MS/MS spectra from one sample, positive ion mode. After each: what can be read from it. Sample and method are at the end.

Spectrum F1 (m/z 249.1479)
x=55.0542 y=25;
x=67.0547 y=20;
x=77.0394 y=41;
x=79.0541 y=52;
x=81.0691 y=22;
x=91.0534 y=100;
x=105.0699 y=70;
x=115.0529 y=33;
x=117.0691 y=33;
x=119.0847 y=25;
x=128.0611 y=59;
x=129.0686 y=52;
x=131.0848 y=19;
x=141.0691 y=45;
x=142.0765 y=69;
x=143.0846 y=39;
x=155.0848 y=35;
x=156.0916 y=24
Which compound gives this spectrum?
Ion formula C15H21O3+; adduct and structure open. Likely class: Prenol lipids. Elutes at 664 s.
Assigned peaks: 155.0848 C12H11+ (C3H10O3 lost); 143.0846 C11H11+; 119.0847 C9H11+; 117.0691 C9H9+; 115.0529 C9H7+; 105.0699 C8H9+; 91.0534 C7H7+; 81.0691 C6H9+; 79.0541 C6H7+; 77.0394 C6H5+; 67.0547 C5H7+; 55.0542 C4H7+

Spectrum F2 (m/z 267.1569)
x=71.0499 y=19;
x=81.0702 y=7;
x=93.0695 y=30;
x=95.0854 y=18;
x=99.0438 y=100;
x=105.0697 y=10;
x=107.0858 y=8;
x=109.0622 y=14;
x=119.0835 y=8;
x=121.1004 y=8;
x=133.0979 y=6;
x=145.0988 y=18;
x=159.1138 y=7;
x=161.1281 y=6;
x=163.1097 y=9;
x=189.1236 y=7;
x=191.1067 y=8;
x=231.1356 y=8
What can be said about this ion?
Ion formula C15H23O4+; adduct and structure open. Elutes at 681 s.
Assigned peaks: 231.1356 C15H19O2+ (2 H2O lost); 191.1067 C12H15O2+ (C3H8O2 lost); 163.1097 C11H15O+; 119.0835 C9H11+; 107.0858 C8H11+; 105.0697 C8H9+; 99.0438 C5H7O2+; 95.0854 C7H11+; 93.0695 C7H9+; 81.0702 C6H9+; 71.0499 C4H7O+

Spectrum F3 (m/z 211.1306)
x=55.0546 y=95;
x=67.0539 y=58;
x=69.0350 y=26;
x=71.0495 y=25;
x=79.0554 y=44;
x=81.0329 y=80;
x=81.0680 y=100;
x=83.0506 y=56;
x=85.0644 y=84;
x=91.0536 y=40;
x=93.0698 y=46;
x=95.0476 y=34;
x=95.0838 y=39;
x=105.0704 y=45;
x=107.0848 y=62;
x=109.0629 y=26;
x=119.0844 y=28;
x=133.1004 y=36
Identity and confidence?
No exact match. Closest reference: Dodecanedioic acid, O=C(O)CCCCCCCCCCC(=O)O ([M+H-H2O]+ 213.1485), shifted by -2.0157 (-H2). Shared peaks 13, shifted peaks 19. That gives C12H19O3+. The scaffold is a hypothesis. Elutes at 790 s.
Assigned peaks: 119.0844 C9H11+ (C3H8O3 lost); 109.0629 C7H9O+; 107.0848 C8H11+; 105.0704 C8H9+; 95.0838 C7H11+; 95.0476 C6H7O+; 93.0698 C7H9+; 91.0536 C7H7+; 85.0644 C5H9O+; 81.0680 C6H9+; 81.0329 C5H5O+; 79.0554 C6H7+; 71.0495 C4H7O+; 67.0539 C5H7+; 55.0546 C4H7+

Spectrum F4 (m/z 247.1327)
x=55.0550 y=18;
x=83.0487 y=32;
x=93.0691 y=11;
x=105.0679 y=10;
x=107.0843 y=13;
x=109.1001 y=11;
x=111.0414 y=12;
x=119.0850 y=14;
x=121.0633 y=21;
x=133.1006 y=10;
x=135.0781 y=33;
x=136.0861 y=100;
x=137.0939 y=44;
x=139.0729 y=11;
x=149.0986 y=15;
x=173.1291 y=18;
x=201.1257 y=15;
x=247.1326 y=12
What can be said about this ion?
Ion formula C15H19O3+; adduct and structure open. Elutes at 568 s.
Assigned peaks: 247.1326 C15H19O3+ precursor; 201.1257 C14H17O+ (CH2O2 lost); 137.0939 C9H13O+; 121.0633 C8H9O+; 119.0850 C9H11+; 109.1001 C8H13+; 107.0843 C8H11+; 105.0679 C8H9+; 93.0691 C7H9+; 83.0487 C5H7O+; 55.0550 C4H7+

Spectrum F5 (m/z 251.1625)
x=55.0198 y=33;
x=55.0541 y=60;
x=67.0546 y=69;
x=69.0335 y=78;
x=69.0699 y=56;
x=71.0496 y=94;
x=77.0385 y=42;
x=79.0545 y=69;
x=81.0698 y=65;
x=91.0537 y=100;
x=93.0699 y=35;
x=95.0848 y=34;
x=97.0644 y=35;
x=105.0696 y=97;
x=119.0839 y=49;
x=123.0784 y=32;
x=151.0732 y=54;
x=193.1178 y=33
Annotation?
Ion C15H23O3+, likely [M+H]+ of C15H22O3; structure open. Elutes at 567 s.
Assigned peaks: 151.0732 C9H11O2+; 123.0784 C8H11O+; 119.0839 C9H11+; 105.0696 C8H9+; 97.0644 C6H9O+; 95.0848 C7H11+; 93.0699 C7H9+; 91.0537 C7H7+; 81.0698 C6H9+; 79.0545 C6H7+; 77.0385 C6H5+; 71.0496 C4H7O+; 69.0699 C5H9+; 69.0335 C4H5O+; 67.0546 C5H7+; 55.0541 C4H7+

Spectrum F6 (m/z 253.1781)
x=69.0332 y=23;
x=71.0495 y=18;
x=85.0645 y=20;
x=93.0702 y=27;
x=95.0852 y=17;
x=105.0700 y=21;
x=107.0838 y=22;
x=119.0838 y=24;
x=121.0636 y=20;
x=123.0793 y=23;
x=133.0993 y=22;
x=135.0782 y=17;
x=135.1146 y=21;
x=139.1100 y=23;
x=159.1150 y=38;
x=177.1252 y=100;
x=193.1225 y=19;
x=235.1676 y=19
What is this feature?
Ion C15H25O3+, likely [M+H]+ of C15H24O3; structure open. Elutes at 601 s.
Assigned peaks: 235.1676 C15H23O2+ (H2O lost); 193.1225 C12H17O2+ (C3H8O lost); 177.1252 C12H17O+ (C3H8O2 lost); 159.1150 C12H15+ (C3H10O3 lost); 139.1100 C9H15O+; 135.1146 C10H15+; 123.0793 C8H11O+; 121.0636 C8H9O+; 119.0838 C9H11+; 107.0838 C8H11+; 105.0700 C8H9+; 95.0852 C7H11+; 93.0702 C7H9+; 85.0645 C5H9O+; 71.0495 C4H7O+; 69.0332 C4H5O+

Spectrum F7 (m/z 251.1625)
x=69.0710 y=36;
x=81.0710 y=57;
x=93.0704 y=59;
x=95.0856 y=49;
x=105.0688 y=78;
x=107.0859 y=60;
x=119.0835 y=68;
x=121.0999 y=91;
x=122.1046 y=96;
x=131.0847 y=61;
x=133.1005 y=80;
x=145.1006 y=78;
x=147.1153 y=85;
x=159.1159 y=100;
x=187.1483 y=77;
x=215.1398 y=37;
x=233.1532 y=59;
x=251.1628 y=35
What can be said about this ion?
Ion C15H23O3+, likely [M+H]+ of C15H22O3; structure open. Elutes at 998 s.
Assigned peaks: 251.1628 C15H23O3+ precursor; 233.1532 C15H21O2+ (H2O lost); 187.1483 C14H19+ (CH2O2 + H2O lost); 159.1159 C12H15+ (C3H8O3 lost); 147.1153 C11H15+; 119.0835 C9H11+; 107.0859 C8H11+; 105.0688 C8H9+; 95.0856 C7H11+; 93.0704 C7H9+; 81.0710 C6H9+; 69.0710 C5H9+

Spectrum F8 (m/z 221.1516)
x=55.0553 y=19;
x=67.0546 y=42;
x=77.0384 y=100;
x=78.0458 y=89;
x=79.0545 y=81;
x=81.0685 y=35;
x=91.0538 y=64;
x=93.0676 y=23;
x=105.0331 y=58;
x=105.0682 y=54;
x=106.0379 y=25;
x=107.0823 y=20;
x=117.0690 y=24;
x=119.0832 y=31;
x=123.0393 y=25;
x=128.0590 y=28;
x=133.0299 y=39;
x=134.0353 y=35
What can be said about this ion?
Ion formula C14H21O2+; adduct and structure open. Elutes at 812 s.
Assigned peaks: 117.0690 C9H9+; 105.0682 C8H9+; 105.0331 C7H5O+; 91.0538 C7H7+; 81.0685 C6H9+; 79.0545 C6H7+; 77.0384 C6H5+; 67.0546 C5H7+; 55.0553 C4H7+

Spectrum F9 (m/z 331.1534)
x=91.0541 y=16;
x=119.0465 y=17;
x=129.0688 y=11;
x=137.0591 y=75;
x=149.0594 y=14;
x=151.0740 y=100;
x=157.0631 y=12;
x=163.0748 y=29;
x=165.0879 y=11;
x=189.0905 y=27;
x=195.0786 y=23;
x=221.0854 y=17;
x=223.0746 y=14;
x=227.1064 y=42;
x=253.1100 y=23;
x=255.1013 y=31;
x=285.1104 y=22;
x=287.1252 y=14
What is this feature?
Ion C19H23O5+, likely [M+H]+ of C19H22O5; structure open. Elutes at 640 s.
Assigned peaks: 287.1252 C17H19O4+ (C2H4O lost); 285.1104 C17H17O4+ (C2H6O lost); 255.1013 C16H15O3+ (C3H8O2 lost); 227.1064 C15H15O2+; 195.0786 C14H11O+; 189.0905 C12H13O2+; 163.0748 C10H11O2+; 157.0631 C11H9O+; 151.0740 C9H11O2+; 149.0594 C9H9O2+; 137.0591 C8H9O2+; 91.0541 C7H7+

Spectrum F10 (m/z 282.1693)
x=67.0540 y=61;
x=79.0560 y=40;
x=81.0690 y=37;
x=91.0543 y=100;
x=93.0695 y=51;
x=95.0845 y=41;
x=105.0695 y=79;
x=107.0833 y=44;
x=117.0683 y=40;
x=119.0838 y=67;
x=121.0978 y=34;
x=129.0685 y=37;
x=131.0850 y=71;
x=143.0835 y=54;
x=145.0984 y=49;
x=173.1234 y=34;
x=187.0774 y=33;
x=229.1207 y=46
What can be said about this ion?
Ion C15H24NO4+, likely [M+NH4]+ of C15H20O4; structure open. Likely class: Prenol lipids. Elutes at 704 s.
Assigned peaks: 229.1207 C15H17O2+ (2 H2O + NH3 lost); 143.0835 C11H11+; 119.0838 C9H11+; 117.0683 C9H9+; 105.0695 C8H9+; 95.0845 C7H11+; 93.0695 C7H9+; 91.0543 C7H7+; 81.0690 C6H9+; 67.0540 C5H7+

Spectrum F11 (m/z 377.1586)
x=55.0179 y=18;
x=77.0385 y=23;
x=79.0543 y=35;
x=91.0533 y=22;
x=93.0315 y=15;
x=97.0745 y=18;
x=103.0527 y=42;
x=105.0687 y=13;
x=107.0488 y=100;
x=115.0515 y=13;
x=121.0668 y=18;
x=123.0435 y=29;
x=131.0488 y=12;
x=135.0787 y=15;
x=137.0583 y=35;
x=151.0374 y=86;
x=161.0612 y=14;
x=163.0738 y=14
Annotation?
Ion C20H25O7+, likely [M+H]+ of C20H24O7; structure open. Elutes at 593 s.
Assigned peaks: 163.0738 C10H11O2+; 151.0374 C8H7O3+; 137.0583 C8H9O2+; 135.0787 C9H11O+; 131.0488 C9H7O+; 123.0435 C7H7O2+; 107.0488 C7H7O+; 105.0687 C8H9+; 103.0527 C8H7+; 93.0315 C6H5O+; 91.0533 C7H7+; 79.0543 C6H7+; 77.0385 C6H5+; 55.0179 C3H3O+

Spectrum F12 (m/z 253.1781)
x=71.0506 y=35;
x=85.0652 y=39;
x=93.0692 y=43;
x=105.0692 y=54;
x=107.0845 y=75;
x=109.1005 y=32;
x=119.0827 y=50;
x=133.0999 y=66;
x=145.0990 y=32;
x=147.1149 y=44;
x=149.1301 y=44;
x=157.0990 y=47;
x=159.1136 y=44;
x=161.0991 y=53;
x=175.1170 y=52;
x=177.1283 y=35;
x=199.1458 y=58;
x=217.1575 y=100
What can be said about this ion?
Ion C15H25O3+, likely [M+H]+ of C15H24O3; structure open. Elutes at 777 s.
Assigned peaks: 217.1575 C15H21O+ (2 H2O lost); 199.1458 C15H19+ (3 H2O lost); 157.0990 C12H13+ (C3H12O3 lost); 147.1149 C11H15+; 109.1005 C8H13+; 107.0845 C8H11+; 105.0692 C8H9+; 93.0692 C7H9+; 85.0652 C5H9O+

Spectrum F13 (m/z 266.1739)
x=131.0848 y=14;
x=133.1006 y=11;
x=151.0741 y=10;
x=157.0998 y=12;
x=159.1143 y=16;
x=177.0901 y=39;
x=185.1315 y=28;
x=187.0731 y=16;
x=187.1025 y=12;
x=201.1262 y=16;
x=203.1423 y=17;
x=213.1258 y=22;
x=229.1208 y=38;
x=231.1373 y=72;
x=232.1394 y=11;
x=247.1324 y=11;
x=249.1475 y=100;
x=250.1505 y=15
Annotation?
Ion C15H24NO3+, likely [M+NH4]+ of C15H20O3; structure open. Elutes at 824 s.
Assigned peaks: 249.1475 C15H21O3+ (NH3 lost); 231.1373 C15H19O2+ (H2O + NH3 lost); 213.1258 C15H17O+ (2 H2O + NH3 lost); 203.1423 C14H19O+ (CH5NO2 lost); 201.1262 C14H17O+ (CH7NO2 lost); 185.1315 C14H17+ (CH7NO3 lost); 177.0901 C11H13O2+ (C4H11NO lost); 157.0998 C12H13+; 151.0741 C9H11O2+

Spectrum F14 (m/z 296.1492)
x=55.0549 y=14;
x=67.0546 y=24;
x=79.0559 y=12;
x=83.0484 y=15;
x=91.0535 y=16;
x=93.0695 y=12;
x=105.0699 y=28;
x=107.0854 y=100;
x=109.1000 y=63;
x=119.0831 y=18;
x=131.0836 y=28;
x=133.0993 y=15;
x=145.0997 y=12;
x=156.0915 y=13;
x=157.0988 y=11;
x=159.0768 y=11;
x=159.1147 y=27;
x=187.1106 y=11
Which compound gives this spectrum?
Ion C15H22NO5+; neutral C15H18O5, RDBE 7; structure open. Elutes at 900 s.
Assigned peaks: 187.1106 C13H15O+; 159.1147 C12H15+; 109.1000 C8H13+; 107.0854 C8H11+; 105.0699 C8H9+; 93.0695 C7H9+; 91.0535 C7H7+; 83.0484 C5H7O+; 67.0546 C5H7+; 55.0549 C4H7+

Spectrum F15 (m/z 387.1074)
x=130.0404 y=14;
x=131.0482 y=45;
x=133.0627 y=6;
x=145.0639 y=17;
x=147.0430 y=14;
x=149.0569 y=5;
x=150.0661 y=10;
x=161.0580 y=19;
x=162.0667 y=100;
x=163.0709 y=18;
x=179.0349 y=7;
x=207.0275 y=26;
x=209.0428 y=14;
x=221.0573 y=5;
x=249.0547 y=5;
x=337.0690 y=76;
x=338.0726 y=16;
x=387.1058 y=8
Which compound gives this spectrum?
Neutral formula C20H18O8 ([M+H]+); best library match Cleomiscosin A, SMILES COc1cc(C2Oc3c(OC)cc4ccc(=O)oc4c3OC2CO)ccc1O. Compound class: Coumarinolignans. Elutes at 778 s.
Assigned peaks: 387.1058 C20H19O8+ precursor; 337.0690 C19H13O6+ (CH6O2 lost); 249.0547 C16H9O3+; 221.0573 C15H9O2+; 209.0428 C10H9O5+; 207.0275 C10H7O5+; 161.0580 C10H9O2+; 147.0430 C9H7O2+; 145.0639 C10H9O+; 133.0627 C9H9O+; 131.0482 C9H7O+

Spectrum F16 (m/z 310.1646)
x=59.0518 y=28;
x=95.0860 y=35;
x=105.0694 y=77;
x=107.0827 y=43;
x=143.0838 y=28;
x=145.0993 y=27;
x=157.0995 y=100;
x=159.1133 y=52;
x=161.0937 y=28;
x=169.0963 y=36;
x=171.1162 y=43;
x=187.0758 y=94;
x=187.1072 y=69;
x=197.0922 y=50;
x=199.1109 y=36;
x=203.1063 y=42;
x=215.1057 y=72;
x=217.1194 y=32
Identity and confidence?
Ion formula C16H24NO5+; adduct and structure open. Elutes at 823 s.
Assigned peaks: 217.1194 C14H17O2+ (C2H7NO3 lost); 215.1057 C14H15O2+ (C2H9NO3 lost); 203.1063 C13H15O2+; 199.1109 C14H15O+; 171.1162 C13H15+; 157.0995 C12H13+; 143.0838 C11H11+; 105.0694 C8H9+; 95.0860 C7H11+

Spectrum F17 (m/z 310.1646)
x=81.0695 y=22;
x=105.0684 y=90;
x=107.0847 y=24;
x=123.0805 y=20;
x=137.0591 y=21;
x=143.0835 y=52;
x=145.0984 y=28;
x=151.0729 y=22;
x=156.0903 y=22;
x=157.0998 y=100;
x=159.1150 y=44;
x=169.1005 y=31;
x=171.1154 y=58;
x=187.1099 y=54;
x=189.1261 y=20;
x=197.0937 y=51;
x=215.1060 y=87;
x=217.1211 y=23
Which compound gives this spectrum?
Ion formula C16H24NO5+; adduct and structure open. Elutes at 798 s.
Assigned peaks: 217.1211 C14H17O2+ (C2H7NO3 lost); 215.1060 C14H15O2+ (C2H9NO3 lost); 197.0937 C14H13O+; 189.1261 C13H17O+; 187.1099 C13H15O+; 171.1154 C13H15+; 169.1005 C13H13+; 159.1150 C12H15+; 157.0998 C12H13+; 143.0835 C11H11+; 137.0591 C8H9O2+; 123.0805 C8H11O+; 107.0847 C8H11+; 105.0684 C8H9+; 81.0695 C6H9+

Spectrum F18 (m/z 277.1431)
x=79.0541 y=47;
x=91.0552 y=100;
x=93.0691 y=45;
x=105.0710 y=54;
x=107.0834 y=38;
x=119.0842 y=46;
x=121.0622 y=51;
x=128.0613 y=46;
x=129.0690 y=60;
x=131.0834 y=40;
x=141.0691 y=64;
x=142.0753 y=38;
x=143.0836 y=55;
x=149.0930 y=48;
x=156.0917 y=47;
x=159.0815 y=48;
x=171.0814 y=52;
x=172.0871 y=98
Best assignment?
Ion formula C16H21O4+; adduct and structure open. Elutes at 741 s.
Assigned peaks: 143.0836 C11H11+; 141.0691 C11H9+; 119.0842 C9H11+; 93.0691 C7H9+; 91.0552 C7H7+; 79.0541 C6H7+

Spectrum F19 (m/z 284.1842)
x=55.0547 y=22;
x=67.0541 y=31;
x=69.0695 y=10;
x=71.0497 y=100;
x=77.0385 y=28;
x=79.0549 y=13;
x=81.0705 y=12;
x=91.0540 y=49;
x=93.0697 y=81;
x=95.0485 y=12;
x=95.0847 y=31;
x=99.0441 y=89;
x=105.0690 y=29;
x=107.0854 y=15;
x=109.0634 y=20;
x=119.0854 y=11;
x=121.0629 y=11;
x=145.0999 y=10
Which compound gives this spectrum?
Ion C15H26NO4+, likely [M+NH4]+ of C15H22O4; structure open. Elutes at 653 s.
Assigned peaks: 121.0629 C8H9O+; 119.0854 C9H11+; 109.0634 C7H9O+; 107.0854 C8H11+; 105.0690 C8H9+; 99.0441 C5H7O2+; 95.0847 C7H11+; 95.0485 C6H7O+; 93.0697 C7H9+; 91.0540 C7H7+; 81.0705 C6H9+; 79.0549 C6H7+; 77.0385 C6H5+; 71.0497 C4H7O+; 69.0695 C5H9+; 67.0541 C5H7+; 55.0547 C4H7+

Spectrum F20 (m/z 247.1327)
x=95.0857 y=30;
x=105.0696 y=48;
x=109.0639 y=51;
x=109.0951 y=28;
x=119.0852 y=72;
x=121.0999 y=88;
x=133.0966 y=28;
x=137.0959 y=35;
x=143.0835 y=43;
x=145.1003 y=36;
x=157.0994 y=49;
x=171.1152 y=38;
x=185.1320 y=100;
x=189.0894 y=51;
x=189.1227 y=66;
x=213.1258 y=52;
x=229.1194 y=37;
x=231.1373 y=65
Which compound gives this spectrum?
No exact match. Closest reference: parthenolide, C=C1C(=O)OC2C1CCC(C)=CCCC1(C)OC21 ([M+H-H2O]+ 231.1380), shifted by +15.9949 (+O). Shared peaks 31, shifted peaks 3. That gives C15H19O3+. The formula is firmer than the structure. Elutes at 1006 s.
Assigned peaks: 229.1194 C15H17O2+ (H2O lost); 189.0894 C12H13O2+ (C3H6O lost); 185.1320 C14H17+ (CH2O3 lost); 171.1152 C13H15+ (C2H4O3 lost); 157.0994 C12H13+ (C3H6O3 lost); 143.0835 C11H11+; 137.0959 C9H13O+; 119.0852 C9H11+; 109.0639 C7H9O+; 105.0696 C8H9+; 95.0857 C7H11+

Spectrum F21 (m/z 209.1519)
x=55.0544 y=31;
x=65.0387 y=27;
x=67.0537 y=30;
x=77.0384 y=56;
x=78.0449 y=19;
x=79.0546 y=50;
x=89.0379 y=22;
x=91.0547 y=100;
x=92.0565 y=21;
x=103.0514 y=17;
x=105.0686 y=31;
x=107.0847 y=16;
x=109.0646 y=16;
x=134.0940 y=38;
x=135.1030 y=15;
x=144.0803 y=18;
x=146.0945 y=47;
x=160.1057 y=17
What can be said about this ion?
Ion formula C13H21O2+; adduct and structure open. Elutes at 775 s.
Assigned peaks: 109.0646 C7H9O+; 107.0847 C8H11+; 105.0686 C8H9+; 91.0547 C7H7+; 89.0379 C7H5+; 79.0546 C6H7+; 77.0384 C6H5+; 67.0537 C5H7+; 65.0387 C5H5+; 55.0544 C4H7+

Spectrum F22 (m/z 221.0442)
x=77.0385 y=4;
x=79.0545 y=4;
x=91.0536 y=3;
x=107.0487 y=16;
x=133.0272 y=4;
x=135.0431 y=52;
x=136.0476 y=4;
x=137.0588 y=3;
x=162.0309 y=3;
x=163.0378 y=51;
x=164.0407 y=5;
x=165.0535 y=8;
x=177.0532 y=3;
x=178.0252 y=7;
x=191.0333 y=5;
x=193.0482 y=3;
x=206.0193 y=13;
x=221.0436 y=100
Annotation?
Ion C11H9O5+, likely [M+H]+ of C11H8O5; structure open. Elutes at 594 s.
Assigned peaks: 221.0436 C11H9O5+ precursor; 193.0482 C10H9O4+ (CO lost); 191.0333 C10H7O4+ (CH2O lost); 177.0532 C10H9O3+ (CO2 lost); 165.0535 C9H9O3+ (C2O2 lost); 163.0378 C9H7O3+ (C2H2O2 lost); 137.0588 C8H9O2+ (C3O3 lost); 135.0431 C8H7O2+ (C3H2O3 lost); 133.0272 C8H5O2+ (C3H4O3 lost); 107.0487 C7H7O+; 91.0536 C7H7+; 77.0385 C6H5+
Possible structures for C11H8O5 [M+H]+ (probability): COc1cc2ccc(=O)oc2c2c1OCO2, p=15%; 4-methoxy-[1,3]dioxolo[4,5-f]chromen-7-one, COc1cc2oc(=O)ccc2c2c1OCO2, p=9%; 5-methoxy-[1,3]dioxolo[4,5-h]chromen-8-one, COc1cc2c(c3oc(=O)ccc13)OCO2, p=4%; none of these, p=72%

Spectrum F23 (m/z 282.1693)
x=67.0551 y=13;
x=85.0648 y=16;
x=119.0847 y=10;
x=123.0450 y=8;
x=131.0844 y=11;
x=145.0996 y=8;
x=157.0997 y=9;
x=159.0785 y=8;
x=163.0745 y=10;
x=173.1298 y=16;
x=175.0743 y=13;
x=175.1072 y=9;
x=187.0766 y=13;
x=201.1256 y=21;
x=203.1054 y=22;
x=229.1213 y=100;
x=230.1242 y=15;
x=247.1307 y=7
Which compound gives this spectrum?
Ion C15H24NO4+, likely [M+NH4]+ of C15H20O4; structure open. Likely class: Prenol lipids. Elutes at 739 s.
Assigned peaks: 247.1307 C15H19O3+ (H2O + NH3 lost); 229.1213 C15H17O2+ (2 H2O + NH3 lost); 203.1054 C13H15O2+ (C2H9NO2 lost); 201.1256 C14H17O+ (CH7NO3 lost); 163.0745 C10H11O2+; 157.0997 C12H13+; 123.0450 C7H7O2+; 119.0847 C9H11+; 85.0648 C5H9O+; 67.0551 C5H7+

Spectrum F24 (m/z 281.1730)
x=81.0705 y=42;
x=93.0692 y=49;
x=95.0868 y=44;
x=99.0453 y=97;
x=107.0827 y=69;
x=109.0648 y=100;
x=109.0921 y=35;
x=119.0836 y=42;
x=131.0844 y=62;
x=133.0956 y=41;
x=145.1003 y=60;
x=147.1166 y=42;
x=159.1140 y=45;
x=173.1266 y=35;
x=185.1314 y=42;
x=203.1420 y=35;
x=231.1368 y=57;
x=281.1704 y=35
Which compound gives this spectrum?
Ion C16H25O4+, likely [M+H]+ of C16H24O4; structure open. Elutes at 1031 s.
Assigned peaks: 281.1704 C16H25O4+ precursor; 231.1368 C15H19O2+ (CH6O2 lost); 203.1420 C14H19O+ (C2H6O3 lost); 185.1314 C14H17+ (C2H8O4 lost); 147.1166 C11H15+; 119.0836 C9H11+; 109.0648 C7H9O+; 93.0692 C7H9+; 81.0705 C6H9+

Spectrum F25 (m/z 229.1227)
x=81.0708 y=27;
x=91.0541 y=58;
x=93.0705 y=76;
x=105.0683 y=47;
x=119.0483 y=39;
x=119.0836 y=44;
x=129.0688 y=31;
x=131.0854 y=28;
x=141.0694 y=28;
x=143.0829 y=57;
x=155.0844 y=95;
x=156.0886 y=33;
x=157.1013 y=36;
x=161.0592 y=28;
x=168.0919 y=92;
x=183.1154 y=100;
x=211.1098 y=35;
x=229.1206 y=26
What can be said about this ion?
Ion formula probably C15H17O2+. This ion alone may not settle the call. Elutes at 901 s.
Assigned peaks: 229.1206 C15H17O2+ precursor; 211.1098 C15H15O+ (H2O lost); 183.1154 C14H15+ (CH2O2 lost); 161.0592 C10H9O2+ (C5H8 lost); 157.1013 C12H13+ (C3H4O2 lost); 155.0844 C12H11+ (C3H6O2 lost); 141.0694 C11H9+ (C4H8O2 lost); 119.0836 C9H11+; 119.0483 C8H7O+; 105.0683 C8H9+; 93.0705 C7H9+; 91.0541 C7H7+; 81.0708 C6H9+

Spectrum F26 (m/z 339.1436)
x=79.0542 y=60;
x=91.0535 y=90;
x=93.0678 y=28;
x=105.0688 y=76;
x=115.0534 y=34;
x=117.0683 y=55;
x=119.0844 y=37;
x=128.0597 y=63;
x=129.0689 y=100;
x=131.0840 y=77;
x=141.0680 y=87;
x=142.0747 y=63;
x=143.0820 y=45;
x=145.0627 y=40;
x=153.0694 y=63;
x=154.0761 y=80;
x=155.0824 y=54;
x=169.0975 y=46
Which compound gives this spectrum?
Ion C17H23O7+, likely [M+H]+ of C17H22O7; structure open. Elutes at 630 s.
Assigned peaks: 153.0694 C12H9+; 145.0627 C10H9O+; 141.0680 C11H9+; 119.0844 C9H11+; 117.0683 C9H9+; 115.0534 C9H7+; 105.0688 C8H9+; 91.0535 C7H7+; 79.0542 C6H7+

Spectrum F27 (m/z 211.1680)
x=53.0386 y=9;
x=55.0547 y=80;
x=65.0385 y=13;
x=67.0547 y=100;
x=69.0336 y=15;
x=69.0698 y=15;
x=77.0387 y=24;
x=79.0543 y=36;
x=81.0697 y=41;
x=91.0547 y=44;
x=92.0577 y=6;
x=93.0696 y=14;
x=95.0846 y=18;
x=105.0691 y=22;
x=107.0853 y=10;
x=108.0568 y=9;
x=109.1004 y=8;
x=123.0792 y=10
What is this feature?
Ion formula C13H23O2+; adduct and structure open. Elutes at 871 s.
Assigned peaks: 123.0792 C8H11O+ (C5H12O lost); 109.1004 C8H13+; 107.0853 C8H11+; 105.0691 C8H9+; 95.0846 C7H11+; 93.0696 C7H9+; 91.0547 C7H7+; 81.0697 C6H9+; 79.0543 C6H7+; 77.0387 C6H5+; 69.0698 C5H9+; 69.0336 C4H5O+; 67.0547 C5H7+; 65.0385 C5H5+; 55.0547 C4H7+; 53.0386 C4H5+

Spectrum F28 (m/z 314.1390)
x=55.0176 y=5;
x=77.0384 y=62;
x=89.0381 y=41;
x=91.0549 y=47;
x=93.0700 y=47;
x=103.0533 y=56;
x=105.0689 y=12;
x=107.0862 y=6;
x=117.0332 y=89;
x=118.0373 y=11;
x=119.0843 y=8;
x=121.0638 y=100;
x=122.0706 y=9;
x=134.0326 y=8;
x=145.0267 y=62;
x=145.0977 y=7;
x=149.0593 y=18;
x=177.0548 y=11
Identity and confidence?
Formula C18H19NO4, ion [M+H]+. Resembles feruloyltyramine (COc1cc(C=CC(=O)NCCc2ccc(O)cc2)ccc1O) but not peak for peak; possibly an isomer. Class: Benzenoids > Phenols. Elutes at 729 s.
Assigned peaks: 177.0548 C10H9O3+; 149.0593 C9H9O2+; 145.0267 C9H5O2+; 121.0638 C8H9O+; 117.0332 C8H5O+; 103.0533 C8H7+; 93.0700 C7H9+; 91.0549 C7H7+; 89.0381 C7H5+; 77.0384 C6H5+; 55.0176 C3H3O+

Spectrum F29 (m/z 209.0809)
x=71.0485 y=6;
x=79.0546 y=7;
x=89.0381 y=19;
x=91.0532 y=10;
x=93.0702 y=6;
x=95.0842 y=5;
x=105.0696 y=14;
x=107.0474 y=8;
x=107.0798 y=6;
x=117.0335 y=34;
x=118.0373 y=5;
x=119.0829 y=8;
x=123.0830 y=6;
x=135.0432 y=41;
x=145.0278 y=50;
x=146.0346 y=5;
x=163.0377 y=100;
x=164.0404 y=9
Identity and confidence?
Formula C11H12O4, ion [M+H]+. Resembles Ethyl caffeate (c1c(C=CC(=O)OCC)ccc(O)c1O) but not peak for peak; possibly an isomer. Class: Cinnamic acids and derivatives. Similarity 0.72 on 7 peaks. Elutes at 840 s.
Assigned peaks: 163.0377 C9H7O3+ (C2H6O lost); 145.0278 C9H5O2+ (C2H8O2 lost); 135.0432 C8H7O2+ (C3H6O2 lost); 117.0335 C8H5O+ (C3H8O3 lost); 107.0474 C7H7O+; 89.0381 C7H5+

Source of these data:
Sample origin: Sarcandra hainanensis
Mass spectrometer: 6520B Q-TOF LC/MS
Material: plant extract
Project: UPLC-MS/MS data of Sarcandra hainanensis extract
